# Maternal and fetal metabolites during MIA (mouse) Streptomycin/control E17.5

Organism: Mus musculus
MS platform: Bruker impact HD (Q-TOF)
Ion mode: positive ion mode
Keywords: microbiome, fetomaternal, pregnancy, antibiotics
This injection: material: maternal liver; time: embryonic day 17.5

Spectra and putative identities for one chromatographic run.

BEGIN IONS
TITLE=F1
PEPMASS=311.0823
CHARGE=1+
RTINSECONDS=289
311.0815 100 C12H15N4O4S+ (precursor)
156.0771 38 C6H10N3O2+
156.0118 23 C6H6NO2S+
108.0439 7 C6H6NO+
245.1032 6 C12H13N4O2+ (H2O2S lost)
218.0248 5 C6H8N3O4S+ (C6H7N lost)
92.0490 5 C6H6N+
154.0611 3 C6H8N3O2+
155.0691 3
173.0591 3
230.0792 2
157.0797 2
236.0347 1
141.0532 1
END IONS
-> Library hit: Sulfadimethoxine; C12H14N4O4S; [M+H]+; O=S(=O)(Nc1cc(OC)nc(OC)n1)c1ccc(N)cc1. The spectrum does not separate it from Sulfadoxine (COc1ncnc(NS(=O)(=O)c2ccc(N)cc2)c1OC). Belongs to Benzenoids > Benzene and substituted derivatives.

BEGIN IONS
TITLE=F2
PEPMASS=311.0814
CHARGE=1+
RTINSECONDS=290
311.0810 100 C12H15N4O4S+ (precursor)
156.0768 21 C6H10N3O2+
156.0116 16 C6H6NO2S+
245.1059 4
108.0433 4
92.0492 3 C6H6N+
218.0223 3 C6H8N3O4S+ (C6H7N lost)
157.0809 2
173.0591 2
155.0705 2 C8H11O3+
154.0629 1
157.0141 1
230.0787 1
141.0529 1
236.0346 1
END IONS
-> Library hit: Sulfadimethoxine; C12H14N4O4S; [M+H]+; c1cc(N)ccc1S(=O)(=O)Nc1cc(OC)nc(OC)n1. Could also be Sulfadoxine (COc1ncnc(NS(=O)(=O)c2ccc(N)cc2)c1OC). Class: Benzenoids / Benzene and substituted derivatives.

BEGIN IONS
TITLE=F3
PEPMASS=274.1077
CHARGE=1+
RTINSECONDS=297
228.1018 100 C14H14NO2+ (CH2O2 lost)
210.0910 59 C14H12NO+ (CH2O2 + H2O lost)
182.0984 59
165.0709 29 C13H9+
229.1066 20
211.0979 12
141.0706 11 C11H9+
180.0772 10
167.0741 10
166.0741 9
183.0980 9
256.1036 8
181.0854 8 C10H13O3+ (C5H3NO lost)
270.0802 5
155.0885 4
218.8267 4
256.0605 4
262.2972 4
END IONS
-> Likely formula C15H15NO4 ([M+H]+, ion C15H16NO4+). (p = 0.92)

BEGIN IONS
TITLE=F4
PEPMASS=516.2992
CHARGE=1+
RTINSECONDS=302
480.2790 100 C26H42NO5S+ (2 H2O lost)
462.2664 43 C26H40NO4S+ (3 H2O lost)
126.0216 26 C2H8NO3S+
337.2524 22 C24H33O+
481.2787 16
498.2909 12 C26H44NO6S+ (H2O lost)
159.1164 9
161.1330 9
355.2659 8
208.0628 7
185.1356 7
171.1176 7
478.2644 7
450.2701 6 C25H40NO4S+ (CH6O3 lost)
479.2670 6
482.2708 5
463.2706 5
119.0883 4
END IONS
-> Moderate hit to taurohyocholic acid, CC(CCC(=O)NCCS(=O)(=O)O)C1CCC2C3C(O)C(O)C4CC(O)CCC4(C)C3CCC12C; C26H45NO7S as [M+H]+. The formula is firmer than the structure. Class: Steroids and steroid derivatives.

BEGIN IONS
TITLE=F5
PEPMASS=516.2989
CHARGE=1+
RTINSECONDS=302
480.2794 100 C26H42NO5S+ (2 H2O lost)
462.2690 40 C26H40NO4S+ (3 H2O lost)
481.2821 21
126.0215 18 C2H8NO3S+
498.2823 15
337.2531 11 C24H33O+
355.2636 10 C24H35O2+
463.2675 9
482.2754 9
499.2927 8
199.1470 6
478.2690 5
161.1326 5
373.2803 5
338.2562 4
215.1428 4
185.1332 4
208.0606 4
END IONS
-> Tentative: taurohyocholic acid (C26H45NO7S, [M+H]+), CC(CCC(=O)NCCS(=O)(=O)O)C1CCC2C3C(O)C(O)C4CC(O)CCC4(C)C3CCC12C, or a close isomer. (Steroids and steroid derivatives)

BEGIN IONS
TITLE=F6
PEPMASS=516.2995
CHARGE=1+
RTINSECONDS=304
480.2782 100 C26H42NO5S+ (2 H2O lost)
462.2670 35 C26H40NO4S+ (3 H2O lost)
126.0227 28 C2H8NO3S+
481.2818 28
337.2538 13 C24H33O+
498.2896 12 C26H44NO6S+ (H2O lost)
355.2653 8
482.2799 7
463.2720 7
161.1337 7
159.1186 5
208.0644 5
499.2918 4
319.2418 4 C24H31+
147.1177 4
199.1488 4
338.2576 3
END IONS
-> [M+H]+ of taurohyocholic acid (C26H45NO7S); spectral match. CC(CCC(=O)NCCS(=O)(=O)O)C1CCC2C3C(O)C(O)C4CC(O)CCC4(C)C3CCC12C. Class: Lipids and lipid-like molecules > Steroids and steroid derivatives.

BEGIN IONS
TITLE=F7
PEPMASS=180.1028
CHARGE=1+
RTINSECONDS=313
180.1029 100 C10H14NO2+ (precursor)
162.0931 15 C10H12NO+ (H2O lost)
138.0544 13 C7H8NO2+ (C3H6 lost)
147.0670 11
139.0577 5
124.0347 5
126.0543 4 C6H8NO2+ (C4H6 lost)
140.0340 4
122.0578 3
148.0744 3
121.0472 2
END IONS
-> Likely formula C10H13NO2 ([M+H]+, ion C10H14NO2+). (p = 0.93)

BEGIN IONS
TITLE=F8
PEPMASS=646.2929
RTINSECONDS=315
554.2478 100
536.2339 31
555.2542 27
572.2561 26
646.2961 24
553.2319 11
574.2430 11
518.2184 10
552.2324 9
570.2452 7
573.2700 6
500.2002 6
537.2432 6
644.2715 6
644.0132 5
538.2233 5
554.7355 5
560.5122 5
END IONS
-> No confident match or formula.

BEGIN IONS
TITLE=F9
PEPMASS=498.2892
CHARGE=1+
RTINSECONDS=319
126.0230 100 C2H8NO3S+
464.2839 67
496.2782 52
498.2882 52 C26H44NO6S+ (precursor)
480.2795 42 C26H42NO5S+ (H2O lost)
462.2617 37
208.0659 33 C7H14NO4S+
464.2440 26 C25H38NO5S+ (CH6O lost)
478.2701 24
479.2663 22
482.3032 19
465.2749 18
356.2701 17
481.2802 16
186.1396 16
175.1508 15 C10H23S+
185.1340 14 C14H17+
213.1672 14 C13H25S+
END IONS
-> Ion formula C26H44NO6S+; adduct and structure open. Likely class: Steroids and steroid derivatives. (p = 0.98)

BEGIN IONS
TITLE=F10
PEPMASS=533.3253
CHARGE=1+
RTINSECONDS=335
462.2681 100 C26H40NO4S+ (H9NO3 lost)
480.2777 33 C26H42NO5S+ (2 H2O + NH3 lost)
498.2935 33 C26H44NO6S+ (H2O + NH3 lost)
337.2544 26
463.2678 24
516.2944 22
518.2277 14
338.2573 13
227.1441 13 C16H19O+
484.2485 10
520.2684 10
517.3030 9
126.0218 8 C2H8NO3S+
319.2429 8
481.2468 8
209.1320 7
500.2128 7
148.0072 6
END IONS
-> Level 3: C26H45NO7S | [M+NH4]+ | Taurocholic acid or isomer | CC(CCC(O)=NCCS(=O)(=O)O)C1CCC2C3C(O)CC4CC(O)CCC4(C)C3CC(O)C12C. Compound class: Lipids and lipid-like molecules > Steroids and steroid derivatives.

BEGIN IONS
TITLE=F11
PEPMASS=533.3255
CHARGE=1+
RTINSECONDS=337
462.2685 100 C26H40NO4S+ (H9NO3 lost)
498.2887 46 C26H44NO6S+ (H2O + NH3 lost)
516.2991 37 C26H46NO7S+ (NH3 lost)
480.2759 36 C26H42NO5S+ (2 H2O + NH3 lost)
337.2526 28
463.2701 22
126.0223 20 C2H8NO3S+
533.3229 16 C26H49N2O7S+ (precursor)
227.1452 15
500.2133 14
499.2871 13
517.3041 10
319.2375 10 C19H31N2O2+
484.2451 9
199.1508 9 C12H23S+
227.1783 9 C17H23+
481.7438 9
338.2585 9
END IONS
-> Tentative: Taurocholic acid (C26H45NO7S, [M+NH4]+), CC(CCC(O)=NCCS(=O)(=O)O)C1CCC2C3C(O)CC4CC(O)CCC4(C)C3CC(O)C12C, or a close isomer. (Steroids and steroid derivatives)

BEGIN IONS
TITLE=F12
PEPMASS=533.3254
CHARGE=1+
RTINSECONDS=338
462.2703 100 C26H40NO4S+ (H9NO3 lost)
516.2967 56 C26H46NO7S+ (NH3 lost)
498.2877 50 C26H44NO6S+ (H2O + NH3 lost)
480.2804 28 C26H42NO5S+ (2 H2O + NH3 lost)
337.2544 27
463.2692 25
500.2187 19
126.0216 16 C2H8NO3S+
517.3036 12
338.2593 11
123.0564 11
208.0648 10 C7H14NO4S+
481.2436 10
533.3263 10 C26H49N2O7S+ (precursor)
499.2565 10
481.2752 10
319.2429 9
481.7505 9
END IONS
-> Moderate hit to Taurocholic acid, CC(CCC(O)=NCCS(=O)(=O)O)C1CCC2C3C(O)CC4CC(O)CCC4(C)C3CC(O)C12C; C26H45NO7S as [M+NH4]+. The formula is firmer than the structure. (Lipids and lipid-like molecules > Steroids and steroid derivatives)

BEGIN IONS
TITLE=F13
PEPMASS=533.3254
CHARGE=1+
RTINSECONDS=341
462.2671 100 C26H40NO4S+ (H9NO3 lost)
498.2870 41 C26H44NO6S+ (H2O + NH3 lost)
516.3008 41 C26H46NO7S+ (NH3 lost)
337.2518 33
480.2803 23 C26H42NO5S+ (2 H2O + NH3 lost)
463.2704 14
208.0646 12 C7H14NO4S+
319.2427 12
517.3053 12
126.0216 11 C2H8NO3S+
484.2497 10
481.2495 9
481.2880 8
464.2829 8
500.2137 8
518.2276 7
199.1503 7
413.2678 7
END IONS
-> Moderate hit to Taurocholic acid, CC(CCC(O)=NCCS(=O)(=O)O)C1CCC2C3C(O)CC4CC(O)CCC4(C)C3CC(O)C12C; C26H45NO7S as [M+NH4]+. The formula is firmer than the structure. Class: Lipids and lipid-like molecules > Steroids and steroid derivatives.

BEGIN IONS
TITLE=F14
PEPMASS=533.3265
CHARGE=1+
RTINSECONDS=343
462.2675 100 C26H40NO4S+ (H9NO3 lost)
516.2983 47 C26H46NO7S+ (NH3 lost)
498.2922 40 C26H44NO6S+ (H2O + NH3 lost)
337.2534 36
480.2793 31 C26H42NO5S+ (2 H2O + NH3 lost)
533.3219 18 C26H49N2O7S+ (precursor)
148.0028 15
395.2608 13
208.0613 13 C10H10NO4+
227.1445 12 C16H19O+
319.2469 12
126.0196 11 C5H4NO3+
517.3088 11
338.2556 11
518.2468 11
520.2586 10
463.2646 10
199.1465 10
END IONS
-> Formula C26H45NO7S, ion [M+NH4]+. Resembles Taurocholic acid (CC(CCC(O)=NCCS(=O)(=O)O)C1CCC2C3C(O)CC4CC(O)CCC4(C)C3CC(O)C12C) but not peak for peak; possibly an isomer. Compound class: Lipids and lipid-like molecules > Steroids and steroid derivatives.

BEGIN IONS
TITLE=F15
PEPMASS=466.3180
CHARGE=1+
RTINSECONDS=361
412.2877 100 C26H38NO3+ (3 H2O lost)
430.2976 69 C26H40NO4+ (2 H2O lost)
448.3103 29 C26H42NO5+ (H2O lost)
337.2535 26 C24H33O+
466.3176 23 C26H44NO6+ (precursor)
319.2443 18 C24H31+
213.1677 16
431.3025 14
413.2875 12 C23H41O6+ (C3H3N lost)
209.1335 12 C16H17+
227.1460 11
293.2297 10
159.1164 9 C12H15+
210.1371 8
449.3175 8
183.1174 7 C14H15+
119.0880 6
199.1499 5 C15H19+
END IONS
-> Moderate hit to glycocholic acid, CC(CCC(=O)NCC(=O)O)C1CCC2C3C(O)CC4CC(O)CCC4(C)C3CC(O)C12C; C26H43NO6 as [M+H]+. The formula is firmer than the structure. Compound class: Lipids and lipid-like molecules / Steroids and steroid derivatives.

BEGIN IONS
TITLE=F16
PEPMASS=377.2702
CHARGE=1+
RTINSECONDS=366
341.2495 100 C23H33O2+ (2 H2O lost)
359.2584 56 C23H35O3+ (H2O lost)
342.2468 14
231.1377 11 C15H19O2+
213.1331 10
360.2631 9
199.1532 9
343.2615 8
119.0848 7 C9H11+
281.2242 7
265.0196 6
197.1376 6
131.0954 6
293.1290 6
169.1043 5
233.1444 5
329.1689 5
183.1160 5 C14H15+
END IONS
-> Ion formula C23H37O4+; adduct and structure open. (p = 1.00)

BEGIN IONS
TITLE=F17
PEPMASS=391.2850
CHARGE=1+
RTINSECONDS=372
373.2745 100 C24H37O3+ (H2O lost)
355.2636 96 C24H35O2+ (2 H2O lost)
391.2859 75 C24H39O4+ (precursor)
159.1175 25 C12H15+
374.2800 24
356.2679 20
199.1495 10 C15H19+
337.2540 10 C24H33O+ (3 H2O lost)
133.1020 10 C10H13+
147.1159 8 C11H15+
161.1344 7
213.1648 7 C16H21+
173.1315 7 C13H17+
135.1198 6
145.1034 6
193.1217 5 C12H17O2+
195.1377 5 C12H19O2+
375.2822 4
END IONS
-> Ion formula C24H39O4+; adduct and structure open. Likely class: Steroids and steroid derivatives. (p = 1.00)

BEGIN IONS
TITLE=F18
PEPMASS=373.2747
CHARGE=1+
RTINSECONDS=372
373.2752 100 C24H37O3+ (precursor)
355.2644 99 C24H35O2+ (H2O lost)
337.2549 25 C24H33O+ (2 H2O lost)
173.1352 23
161.1309 21
159.1181 21 C12H15+
185.1342 19 C14H17+
121.1002 15 C9H13+
145.1064 14
157.1091 13
338.2639 13
133.1037 13
177.1297 13
247.1688 13 C16H23O2+
107.0832 12
119.0909 12
319.2372 12
163.1120 11 C11H15O+
END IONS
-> Ion formula C24H37O3+; adduct and structure open. Likely class: Steroids and steroid derivatives. (p = 1.00)

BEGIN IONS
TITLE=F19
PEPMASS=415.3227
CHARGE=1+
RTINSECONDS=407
397.3109 100 C27H41O2+ (H2O lost)
255.2112 34 C19H27+
119.0855 24 C9H11+
415.3245 23 C27H43O3+ (precursor)
398.3146 22
257.2297 21
397.2412 19
161.1317 15 C12H17+
141.0888 15
399.3279 14
227.1842 13
189.1580 12
253.1997 11
342.1287 11
145.0997 11
355.2619 10 C24H35O2+ (C3H8O lost)
175.1506 10
215.1783 9 C16H23+
END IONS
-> Ion formula C27H43O3+; adduct and structure open. (p = 0.96)

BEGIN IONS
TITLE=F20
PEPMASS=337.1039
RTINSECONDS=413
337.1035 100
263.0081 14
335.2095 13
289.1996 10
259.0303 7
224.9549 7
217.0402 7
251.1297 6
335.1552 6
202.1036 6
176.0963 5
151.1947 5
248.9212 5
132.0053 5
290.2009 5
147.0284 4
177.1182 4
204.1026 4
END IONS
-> Not annotated.

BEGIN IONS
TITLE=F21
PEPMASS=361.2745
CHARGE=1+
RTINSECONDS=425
343.2618 100 C23H35O2+ (H2O lost)
344.2713 39
161.1328 20 C12H17+
247.1768 20
325.2608 19
159.1187 15
283.2402 15
234.1586 13
361.2776 13 C23H37O3+ (precursor)
121.1041 12
359.2147 12
79.0531 11 C6H7+
195.1408 9
181.1279 9
284.2460 8
201.1697 7
229.1596 7 C16H21O+
315.1553 7
END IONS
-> Ion formula C23H37O3+; adduct and structure open. (p = 0.99)

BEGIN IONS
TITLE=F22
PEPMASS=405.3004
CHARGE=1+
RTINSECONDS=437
387.2884 100 C25H39O3+ (H2O lost)
369.2824 98 C25H37O2+ (2 H2O lost)
405.3000 59 C25H41O4+ (precursor)
159.1181 24 C12H15+
388.2937 21
370.2880 18
355.2610 17
337.2547 15 C24H33O+ (CH8O3 lost)
161.1315 13 C12H17+
207.1423 13
199.1488 13 C15H19+
121.1009 12 C9H13+
185.1328 11 C14H17+
173.1310 10
356.2646 10
145.1034 9
105.0681 8
119.0867 7 C9H11+
END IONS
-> Ion formula C25H41O4+; adduct and structure open. Likely class: Steroids and steroid derivatives. (p = 1.00)

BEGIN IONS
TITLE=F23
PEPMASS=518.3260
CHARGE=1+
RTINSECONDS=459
518.3235 100 C26H49NO7P+ (precursor)
184.0742 44 C5H15NO4P+
104.1067 20 C5H14NO+
124.9993 4 C2H6O4P+
185.0762 4
258.1109 3 C8H21NO6P+
166.0624 3 C5H13NO3P+
500.3175 3 C26H47NO6P+ (H2O lost)
335.2580 2 C21H35O3+
105.1036 2
86.0960 2
140.0586 1
END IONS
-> Fragments are those of a lysophosphatidylcholine. Mass fits LPC 18:3, C26H48NO7P, as [M+H]+. The chain is known only by its carbons and double bonds.

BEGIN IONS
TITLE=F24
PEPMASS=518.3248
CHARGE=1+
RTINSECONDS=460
518.3209 100 C26H49NO7P+ (precursor)
184.0744 89 C5H15NO4P+
104.1064 30 C5H14NO+
124.9993 9 C2H6O4P+
500.3169 6 C26H47NO6P+ (H2O lost)
185.0731 6
501.3165 5
258.1090 5 C8H21NO6P+
199.0391 5 C12H7O3+
259.1155 4
285.0963 4
516.2928 4
177.8018 3
127.1510 3
184.7901 3
328.3172 3
352.9598 3
298.9340 3
END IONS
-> lysophosphatidylcholine; LPC 18:3; C26H48NO7P; [M+H]+.

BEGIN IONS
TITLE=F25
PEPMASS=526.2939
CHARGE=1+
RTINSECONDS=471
385.2747 100 C25H37O3+
184.0729 18 C5H15NO4P+
386.2783 17
185.0764 15
523.3494 11
387.2753 8
385.2262 7
186.0774 5
155.0830 5 C5H16O3P+
93.0673 5
175.1578 4
402.1135 4
131.0827 4
161.1006 4
254.2482 4
337.2087 4
382.0844 4
524.3540 4
END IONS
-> Ion formula C27H45NO7P+; adduct and structure open. Likely class: Glycerophospholipids. (p = 0.98)

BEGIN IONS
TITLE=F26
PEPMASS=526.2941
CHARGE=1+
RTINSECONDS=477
526.2922 100 C27H45NO7P+ (precursor)
385.2754 54 C25H37O3+
508.2885 16
386.2793 15
509.2827 13
354.2818 11 C24H36NO+
107.0866 10 C8H11+
523.3709 10
523.3517 9
183.1177 9 C14H15+
507.2455 8
481.2341 6 C25H38O7P+ (C2H7N lost)
157.1185 6
524.2834 6
121.1046 6
500.8218 6
409.1292 5
214.9793 5
END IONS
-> Fragments are those of a lysophosphatidylethanolamine. Mass fits LPE 22:6, C27H44NO7P, as [M+H]+.

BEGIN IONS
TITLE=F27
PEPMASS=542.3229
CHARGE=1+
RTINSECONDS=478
542.3216 100
483.2488 64 C23H41NaO7P+ (C3H9N lost)
184.0745 62
104.1064 54 C5H14NO+
539.3155 39
484.2542 17
539.8197 14
337.2743 7
146.9826 6 C2H5NaO4P+
473.2010 5
540.3164 5
125.0019 5
483.1837 4
105.1115 3
185.0780 3
86.0977 3 C5H12N+
216.9801 3
526.3279 3
END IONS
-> Ion formula C26H50NNaO7P+; adduct and structure open. Likely class: Glycerophospholipids. (p = 0.98)

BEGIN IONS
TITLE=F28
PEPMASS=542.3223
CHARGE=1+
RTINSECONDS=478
542.3215 100 C26H50NNaO7P+ (precursor)
483.2485 35 C23H41NaO7P+ (C3H9N lost)
184.0741 35
104.1067 32 C5H14NO+
539.3153 16
539.8192 13
484.2488 7
146.9816 6 C2H5NaO4P+
540.3159 6
337.2731 5
86.0960 4 C5H12N+
125.0004 4
185.0779 3
337.2027 2
105.1101 2
502.3326 2 C26H49NO6P+ (HNaO lost)
526.3463 2
361.2798 2
END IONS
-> Ion formula C26H50NNaO7P+; adduct and structure open. Likely class: Glycerophospholipids. (p = 0.98)

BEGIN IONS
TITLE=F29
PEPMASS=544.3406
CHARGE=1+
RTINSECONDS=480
544.3415 100 C28H51NO7P+ (precursor)
184.0739 94 C5H15NO4P+
542.3221 41
104.1067 34 C5H14NO+
483.2463 26
125.0006 8 C2H6O4P+
484.2560 6
86.0947 5
185.0792 5
526.3324 4 C28H49NO6P+ (H2O lost)
146.9832 3
END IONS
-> Lipid LPC 20:4 (C28H50NO7P, [M+H]+); chains and positions are not fixed. (p = 0.94)
